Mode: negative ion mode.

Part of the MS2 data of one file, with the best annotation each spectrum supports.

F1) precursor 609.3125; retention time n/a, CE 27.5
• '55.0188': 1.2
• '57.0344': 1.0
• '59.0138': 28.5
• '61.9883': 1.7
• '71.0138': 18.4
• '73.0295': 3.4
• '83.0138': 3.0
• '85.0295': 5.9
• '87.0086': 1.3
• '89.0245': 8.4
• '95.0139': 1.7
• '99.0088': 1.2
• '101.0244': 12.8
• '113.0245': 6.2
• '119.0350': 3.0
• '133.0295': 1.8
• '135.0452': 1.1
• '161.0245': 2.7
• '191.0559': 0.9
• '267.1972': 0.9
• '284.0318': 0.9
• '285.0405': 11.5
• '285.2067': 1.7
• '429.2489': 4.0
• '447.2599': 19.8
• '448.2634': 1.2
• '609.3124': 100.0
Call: C28H49O14-; most likely C28H50O14 as [M-H]-. No structure assigned. Confidence 0.95.
Fragment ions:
m/z 609.3124 precursor
m/z 447.2599 C22H39O9-
m/z 285.0405 C15H9O6-
m/z 161.0245 C9H5O3-
m/z 133.0295 C8H5O2-
m/z 119.0350 C4H7O4-
m/z 113.0245 C5H5O3-
m/z 101.0244 C4H5O3-
m/z 99.0088 C4H3O3-
m/z 95.0139 C5H3O2-
m/z 89.0245 C3H5O3-
m/z 87.0086 C3H3O3-
m/z 85.0295 C4H5O2-
m/z 83.0138 C4H3O2-
m/z 73.0295 C3H5O2-
m/z 71.0138 C3H3O2-
m/z 59.0138 C2H3O2-
m/z 55.0188 C3H3O-

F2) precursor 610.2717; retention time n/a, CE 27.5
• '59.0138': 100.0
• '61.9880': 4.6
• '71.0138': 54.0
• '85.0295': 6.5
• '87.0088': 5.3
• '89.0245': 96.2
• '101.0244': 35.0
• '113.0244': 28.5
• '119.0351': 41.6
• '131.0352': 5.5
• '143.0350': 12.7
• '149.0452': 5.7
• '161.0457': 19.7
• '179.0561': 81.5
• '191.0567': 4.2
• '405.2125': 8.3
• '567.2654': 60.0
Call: Ion formula probably C26H44NO15-. Confidence 0.86.
Fragment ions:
m/z 567.2654 C25H43O14- loss of HNCO
m/z 191.0567 C7H11O6-
m/z 179.0561 C6H11O6-
m/z 161.0457 C6H9O5-
m/z 149.0452 C5H9O5-
m/z 143.0350 C6H7O4-
m/z 131.0352 C5H7O4-
m/z 119.0351 C4H7O4-
m/z 113.0244 C5H5O3-
m/z 101.0244 C4H5O3-
m/z 89.0245 C3H5O3-
m/z 87.0088 C3H3O3-
m/z 85.0295 C4H5O2-
m/z 71.0138 C3H3O2-
m/z 59.0138 C2H3O2-

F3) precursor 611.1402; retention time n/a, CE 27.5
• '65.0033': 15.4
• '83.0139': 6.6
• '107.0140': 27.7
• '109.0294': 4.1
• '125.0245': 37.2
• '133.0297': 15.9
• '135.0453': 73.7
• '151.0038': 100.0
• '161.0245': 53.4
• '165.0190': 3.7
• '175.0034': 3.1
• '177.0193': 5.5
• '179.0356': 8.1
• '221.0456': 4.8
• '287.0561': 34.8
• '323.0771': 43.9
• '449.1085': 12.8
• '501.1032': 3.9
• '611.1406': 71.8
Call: Composition C30H27O14-; not identified further. Confidence 1.00.
Fragment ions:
m/z 611.1406 precursor
m/z 449.1085 C21H21O11-
m/z 323.0771 C15H15O8-
m/z 287.0561 C15H11O6-
m/z 221.0456 C11H9O5-
m/z 179.0356 C9H7O4-
m/z 177.0193 C9H5O4-
m/z 161.0245 C9H5O3-
m/z 135.0453 C8H7O2-
m/z 133.0297 C8H5O2-
m/z 125.0245 C6H5O3-
m/z 109.0294 C6H5O2-
m/z 83.0139 C4H3O2-
m/z 65.0033 C4HO-

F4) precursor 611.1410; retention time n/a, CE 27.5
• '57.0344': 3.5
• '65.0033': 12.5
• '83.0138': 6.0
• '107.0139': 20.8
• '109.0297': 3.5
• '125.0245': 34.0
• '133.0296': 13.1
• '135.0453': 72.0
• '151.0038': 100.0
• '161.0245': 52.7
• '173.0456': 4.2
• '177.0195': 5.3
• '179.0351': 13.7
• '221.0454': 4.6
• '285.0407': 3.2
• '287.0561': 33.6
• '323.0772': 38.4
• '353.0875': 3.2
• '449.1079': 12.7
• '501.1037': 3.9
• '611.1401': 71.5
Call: Composition C30H27O14-; not identified further. Class: Flavonoids. Confidence 1.00.
Fragment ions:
m/z 611.1401 precursor
m/z 323.0772 C15H15O8-
m/z 287.0561 C15H11O6-
m/z 221.0454 C11H9O5-
m/z 179.0351 C9H7O4-
m/z 177.0195 C9H5O4-
m/z 173.0456 C7H9O5-
m/z 161.0245 C9H5O3-
m/z 135.0453 C8H7O2-
m/z 133.0296 C8H5O2-
m/z 125.0245 C6H5O3-
m/z 83.0138 C4H3O2-
m/z 65.0033 C4HO-

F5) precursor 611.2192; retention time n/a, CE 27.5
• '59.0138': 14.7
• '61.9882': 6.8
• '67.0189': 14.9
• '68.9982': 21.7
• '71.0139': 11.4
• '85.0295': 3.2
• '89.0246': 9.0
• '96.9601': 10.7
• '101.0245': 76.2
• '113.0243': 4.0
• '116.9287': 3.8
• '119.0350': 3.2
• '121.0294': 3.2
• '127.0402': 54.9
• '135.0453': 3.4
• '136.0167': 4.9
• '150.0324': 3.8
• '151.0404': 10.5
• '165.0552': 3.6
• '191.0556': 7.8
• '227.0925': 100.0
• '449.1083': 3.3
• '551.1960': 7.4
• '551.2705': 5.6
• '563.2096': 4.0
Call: C25H39O17-; most likely C23H36O15 as [M+CH3COO]-. No structure assigned. Class: Prenol lipids. Confidence 0.97.
Fragment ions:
m/z 227.0925 C11H15O5-
m/z 191.0556 C7H11O6-
m/z 151.0404 C8H7O3-
m/z 127.0402 C6H7O3-
m/z 113.0243 C5H5O3-
m/z 101.0245 C4H5O3-
m/z 89.0246 C3H5O3-
m/z 71.0139 C3H3O2-
m/z 68.9982 C3HO2-
m/z 67.0189 C4H3O-
m/z 59.0138 C2H3O2-

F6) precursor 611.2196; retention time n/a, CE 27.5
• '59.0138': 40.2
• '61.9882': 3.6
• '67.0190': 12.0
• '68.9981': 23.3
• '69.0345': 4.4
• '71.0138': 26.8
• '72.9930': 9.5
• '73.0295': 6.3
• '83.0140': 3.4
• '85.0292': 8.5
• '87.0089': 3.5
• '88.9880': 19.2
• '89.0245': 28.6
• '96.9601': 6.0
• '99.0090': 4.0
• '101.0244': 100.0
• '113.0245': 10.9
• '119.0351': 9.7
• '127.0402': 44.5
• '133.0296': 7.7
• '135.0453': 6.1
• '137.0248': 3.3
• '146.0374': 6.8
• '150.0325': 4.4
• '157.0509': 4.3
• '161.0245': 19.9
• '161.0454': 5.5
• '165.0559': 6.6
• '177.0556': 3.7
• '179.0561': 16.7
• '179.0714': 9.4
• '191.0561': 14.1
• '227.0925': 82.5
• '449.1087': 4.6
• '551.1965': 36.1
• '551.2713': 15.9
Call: C25H39O17-; most likely C23H36O15 as [M+CH3COO]-. No structure assigned. Class: Prenol lipids. Confidence 0.97.
Fragment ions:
m/z 227.0925 C11H15O5-
m/z 191.0561 C7H11O6-
m/z 179.0714 C10H11O3-
m/z 179.0561 C6H11O6-
m/z 165.0559 C9H9O3-
m/z 161.0454 C6H9O5-
m/z 161.0245 C9H5O3-
m/z 157.0509 C7H9O4-
m/z 135.0453 C8H7O2-
m/z 133.0296 C8H5O2-
m/z 127.0402 C6H7O3-
m/z 119.0351 C4H7O4-
m/z 113.0245 C5H5O3-
m/z 101.0244 C4H5O3-
m/z 99.0090 C4H3O3-
m/z 89.0245 C3H5O3-
m/z 88.9880 C2HO4-
m/z 85.0292 C4H5O2-
m/z 73.0295 C3H5O2-
m/z 72.9930 C2HO3-
m/z 71.0138 C3H3O2-
m/z 69.0345 C4H5O-
m/z 68.9981 C3HO2-
m/z 67.0190 C4H3O-
m/z 59.0138 C2H3O2-

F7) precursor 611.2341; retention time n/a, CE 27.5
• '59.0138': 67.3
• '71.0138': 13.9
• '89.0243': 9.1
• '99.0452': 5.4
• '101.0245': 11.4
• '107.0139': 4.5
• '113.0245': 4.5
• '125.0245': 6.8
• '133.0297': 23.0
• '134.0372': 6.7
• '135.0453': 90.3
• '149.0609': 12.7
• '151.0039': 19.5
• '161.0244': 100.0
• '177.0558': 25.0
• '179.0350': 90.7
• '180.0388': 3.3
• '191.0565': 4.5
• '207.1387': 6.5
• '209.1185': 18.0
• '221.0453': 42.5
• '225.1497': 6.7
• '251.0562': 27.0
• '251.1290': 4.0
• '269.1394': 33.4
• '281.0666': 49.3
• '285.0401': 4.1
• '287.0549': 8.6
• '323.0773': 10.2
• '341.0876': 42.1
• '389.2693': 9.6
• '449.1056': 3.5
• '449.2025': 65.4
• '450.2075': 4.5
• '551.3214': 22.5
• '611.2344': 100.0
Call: C29H39O14-; most likely C29H40O14 as [M-H]-. No structure assigned. Confidence 0.99.
Fragment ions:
m/z 611.2344 precursor
m/z 449.2025 C20H33O11-
m/z 341.0876 C15H17O9-
m/z 323.0773 C15H15O8-
m/z 285.0401 C15H9O6-
m/z 281.0666 C13H13O7-
m/z 269.1394 C14H21O5-
m/z 251.1290 C14H19O4-
m/z 251.0562 C12H11O6-
m/z 225.1497 C13H21O3-
m/z 221.0453 C11H9O5-
m/z 209.1185 C12H17O3-
m/z 207.1387 C13H19O2-
m/z 191.0565 C7H11O6-
m/z 179.0350 C9H7O4-
m/z 177.0558 C10H9O3-
m/z 161.0244 C9H5O3-
m/z 149.0609 C9H9O2-
m/z 135.0453 C8H7O2-
m/z 133.0297 C8H5O2-
m/z 125.0245 C6H5O3-
m/z 113.0245 C5H5O3-
m/z 101.0245 C4H5O3-
m/z 99.0452 C5H7O2-
m/z 89.0243 C3H5O3-
m/z 71.0138 C3H3O2-
m/z 59.0138 C2H3O2-

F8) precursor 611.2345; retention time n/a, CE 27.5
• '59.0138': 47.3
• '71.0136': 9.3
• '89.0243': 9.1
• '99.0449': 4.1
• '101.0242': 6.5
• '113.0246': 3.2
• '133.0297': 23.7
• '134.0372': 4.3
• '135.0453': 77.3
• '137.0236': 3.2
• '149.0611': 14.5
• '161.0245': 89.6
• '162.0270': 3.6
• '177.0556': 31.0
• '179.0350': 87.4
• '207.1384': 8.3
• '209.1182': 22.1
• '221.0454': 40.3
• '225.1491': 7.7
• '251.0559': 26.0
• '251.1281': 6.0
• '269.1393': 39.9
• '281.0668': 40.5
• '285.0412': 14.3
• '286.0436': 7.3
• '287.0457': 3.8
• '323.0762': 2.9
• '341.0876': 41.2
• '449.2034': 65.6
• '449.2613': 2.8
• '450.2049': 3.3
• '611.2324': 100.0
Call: Composition C29H39O14-; not identified further. Confidence 1.00.
Fragment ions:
m/z 611.2324 precursor
m/z 449.2034 C20H33O11-
m/z 341.0876 C15H17O9-
m/z 285.0412 C15H9O6-
m/z 281.0668 C13H13O7-
m/z 269.1393 C14H21O5-
m/z 251.0559 C12H11O6-
m/z 225.1491 C13H21O3-
m/z 221.0454 C11H9O5-
m/z 209.1182 C12H17O3-
m/z 179.0350 C9H7O4-
m/z 177.0556 C10H9O3-
m/z 161.0245 C9H5O3-
m/z 149.0611 C9H9O2-
m/z 135.0453 C8H7O2-
m/z 133.0297 C8H5O2-
m/z 101.0242 C4H5O3-
m/z 99.0449 C5H7O2-
m/z 89.0243 C3H5O3-
m/z 71.0136 C3H3O2-
m/z 59.0138 C2H3O2-

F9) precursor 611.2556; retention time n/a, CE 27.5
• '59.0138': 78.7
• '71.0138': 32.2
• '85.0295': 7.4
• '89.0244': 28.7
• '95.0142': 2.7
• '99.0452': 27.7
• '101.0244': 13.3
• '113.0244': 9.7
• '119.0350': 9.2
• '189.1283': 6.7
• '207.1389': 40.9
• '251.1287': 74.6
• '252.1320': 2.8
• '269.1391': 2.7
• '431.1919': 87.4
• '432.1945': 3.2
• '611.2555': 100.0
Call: Composition C26H43O16-; not identified further. Confidence 0.98.
Fragment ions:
m/z 611.2555 precursor
m/z 431.1919 C20H31O10-
m/z 251.1287 C14H19O4-
m/z 207.1389 C13H19O2-
m/z 189.1283 C13H17O-
m/z 119.0350 C4H7O4-
m/z 113.0244 C5H5O3-
m/z 101.0244 C4H5O3-
m/z 99.0452 C5H7O2-
m/z 89.0244 C3H5O3-
m/z 85.0295 C4H5O2-
m/z 71.0138 C3H3O2-
m/z 59.0138 C2H3O2-

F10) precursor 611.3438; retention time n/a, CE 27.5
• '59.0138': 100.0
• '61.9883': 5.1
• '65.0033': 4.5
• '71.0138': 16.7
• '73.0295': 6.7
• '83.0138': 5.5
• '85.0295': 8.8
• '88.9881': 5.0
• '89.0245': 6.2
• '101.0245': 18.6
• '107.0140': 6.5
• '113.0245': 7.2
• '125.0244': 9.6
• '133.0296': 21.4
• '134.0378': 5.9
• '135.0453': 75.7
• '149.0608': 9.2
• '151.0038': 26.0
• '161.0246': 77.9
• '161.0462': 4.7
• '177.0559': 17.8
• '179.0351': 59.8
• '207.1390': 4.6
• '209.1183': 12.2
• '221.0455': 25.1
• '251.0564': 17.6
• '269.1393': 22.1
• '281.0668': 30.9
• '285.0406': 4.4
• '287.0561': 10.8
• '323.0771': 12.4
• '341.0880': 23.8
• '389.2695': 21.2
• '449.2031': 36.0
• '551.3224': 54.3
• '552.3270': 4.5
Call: Composition C32H51O11-; not identified further. Confidence 0.93.
Fragment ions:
m/z 551.3224 C30H47O9- loss of C2H4O2
m/z 449.2031 C20H33O11-
m/z 389.2695 C24H37O4-
m/z 341.0880 C15H17O9-
m/z 323.0771 C15H15O8-
m/z 287.0561 C15H11O6-
m/z 285.0406 C15H9O6-
m/z 281.0668 C13H13O7-
m/z 269.1393 C14H21O5-
m/z 251.0564 C12H11O6-
m/z 221.0455 C11H9O5-
m/z 209.1183 C12H17O3-
m/z 207.1390 C13H19O2-
m/z 179.0351 C9H7O4-
m/z 177.0559 C10H9O3-
m/z 161.0462 C6H9O5-
m/z 161.0246 C9H5O3-
m/z 149.0608 C9H9O2-
m/z 135.0453 C8H7O2-
m/z 133.0296 C8H5O2-
m/z 125.0244 C6H5O3-
m/z 113.0245 C5H5O3-
m/z 101.0245 C4H5O3-
m/z 89.0245 C3H5O3-
m/z 88.9881 C2HO4-
m/z 85.0295 C4H5O2-
m/z 83.0138 C4H3O2-
m/z 73.0295 C3H5O2-
m/z 71.0138 C3H3O2-
m/z 65.0033 C4HO-
m/z 59.0138 C2H3O2-

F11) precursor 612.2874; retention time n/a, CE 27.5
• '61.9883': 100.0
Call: Not annotated.

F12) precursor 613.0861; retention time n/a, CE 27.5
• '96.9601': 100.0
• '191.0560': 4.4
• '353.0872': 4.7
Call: C25H25O16S-; most likely C25H26O16S as [M-H]-. No structure assigned. Class: Organooxygen compounds. Confidence 0.92.
Fragment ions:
m/z 191.0560 C7H11O6-
m/z 96.9601 HO4S-

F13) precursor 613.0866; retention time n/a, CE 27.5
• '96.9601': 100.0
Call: C25H25O16S-; most likely C25H26O16S as [M-H]-. No structure assigned. Class: Organooxygen compounds. Confidence 0.92.
Fragment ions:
m/z 96.9601 HO4S-

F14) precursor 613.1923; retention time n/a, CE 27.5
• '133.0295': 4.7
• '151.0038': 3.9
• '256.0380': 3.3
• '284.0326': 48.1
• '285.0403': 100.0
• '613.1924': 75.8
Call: C31H33O13-; most likely C31H34O13 as [M-H]-. No structure assigned. Class: Flavonoids. Confidence 0.97.
Fragment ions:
m/z 613.1924 precursor
m/z 285.0403 C15H9O6-
m/z 284.0326 C15H8O6-•
m/z 133.0295 C8H5O2-

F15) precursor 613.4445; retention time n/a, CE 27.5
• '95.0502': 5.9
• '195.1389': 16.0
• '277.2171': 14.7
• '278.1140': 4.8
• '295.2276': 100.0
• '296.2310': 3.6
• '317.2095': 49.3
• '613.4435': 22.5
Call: No annotation.

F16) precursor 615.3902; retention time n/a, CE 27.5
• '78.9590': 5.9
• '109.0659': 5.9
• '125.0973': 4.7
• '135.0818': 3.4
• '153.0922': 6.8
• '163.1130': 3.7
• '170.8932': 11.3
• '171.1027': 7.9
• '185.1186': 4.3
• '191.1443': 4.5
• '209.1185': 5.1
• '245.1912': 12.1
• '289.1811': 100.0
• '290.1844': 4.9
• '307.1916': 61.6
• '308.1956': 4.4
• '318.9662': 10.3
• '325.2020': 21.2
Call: Ion formula probably C36H55O8-. Confidence 0.81.
Fragment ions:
m/z 325.2020 C18H29O5-
m/z 307.1916 C18H27O4-
m/z 289.1811 C18H25O3-
m/z 245.1912 C17H25O-
m/z 209.1185 C12H17O3-
m/z 191.1443 C13H19O-
m/z 185.1186 C10H17O3-
m/z 171.1027 C9H15O3-
m/z 153.0922 C9H13O2-
m/z 125.0973 C8H13O-
m/z 109.0659 C7H9O-

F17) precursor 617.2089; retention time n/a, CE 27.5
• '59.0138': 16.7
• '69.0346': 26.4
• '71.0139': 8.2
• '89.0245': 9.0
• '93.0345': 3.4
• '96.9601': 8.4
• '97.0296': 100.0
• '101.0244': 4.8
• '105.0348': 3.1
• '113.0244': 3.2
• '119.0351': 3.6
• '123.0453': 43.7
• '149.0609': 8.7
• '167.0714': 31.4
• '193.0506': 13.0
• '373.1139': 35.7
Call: Composition C27H37O16-; not identified further. Confidence 0.99.
Fragment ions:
m/z 373.1139 C16H21O10-
m/z 193.0506 C10H9O4-
m/z 167.0714 C9H11O3-
m/z 149.0609 C9H9O2-
m/z 123.0453 C7H7O2-
m/z 101.0244 C4H5O3-
m/z 97.0296 C5H5O2-
m/z 89.0245 C3H5O3-
m/z 71.0139 C3H3O2-
m/z 69.0346 C4H5O-
m/z 59.0138 C2H3O2-

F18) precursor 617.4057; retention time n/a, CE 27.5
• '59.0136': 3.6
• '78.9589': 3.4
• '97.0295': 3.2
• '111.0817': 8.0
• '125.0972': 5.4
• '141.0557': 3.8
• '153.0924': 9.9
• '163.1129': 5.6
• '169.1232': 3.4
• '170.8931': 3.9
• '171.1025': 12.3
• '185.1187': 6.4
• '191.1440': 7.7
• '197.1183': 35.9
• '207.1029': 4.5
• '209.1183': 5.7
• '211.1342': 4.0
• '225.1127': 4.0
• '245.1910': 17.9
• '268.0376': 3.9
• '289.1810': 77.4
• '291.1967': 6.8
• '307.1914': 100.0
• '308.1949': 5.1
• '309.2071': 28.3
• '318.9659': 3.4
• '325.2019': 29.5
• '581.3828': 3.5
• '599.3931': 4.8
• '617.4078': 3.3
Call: Ion formula probably C36H57O8-. Confidence 0.77.
Fragment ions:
m/z 617.4078 precursor
m/z 325.2019 C18H29O5-
m/z 309.2071 C18H29O4-
m/z 307.1914 C18H27O4-
m/z 291.1967 C18H27O3-
m/z 289.1810 C18H25O3-
m/z 245.1910 C17H25O-
m/z 225.1127 C12H17O4-
m/z 211.1342 C12H19O3-
m/z 209.1183 C12H17O3-
m/z 207.1029 C12H15O3-
m/z 197.1183 C11H17O3-
m/z 191.1440 C13H19O-
m/z 185.1187 C10H17O3-
m/z 171.1025 C9H15O3-
m/z 163.1129 C11H15O-
m/z 153.0924 C9H13O2-
m/z 125.0972 C8H13O-
m/z 111.0817 C7H11O-
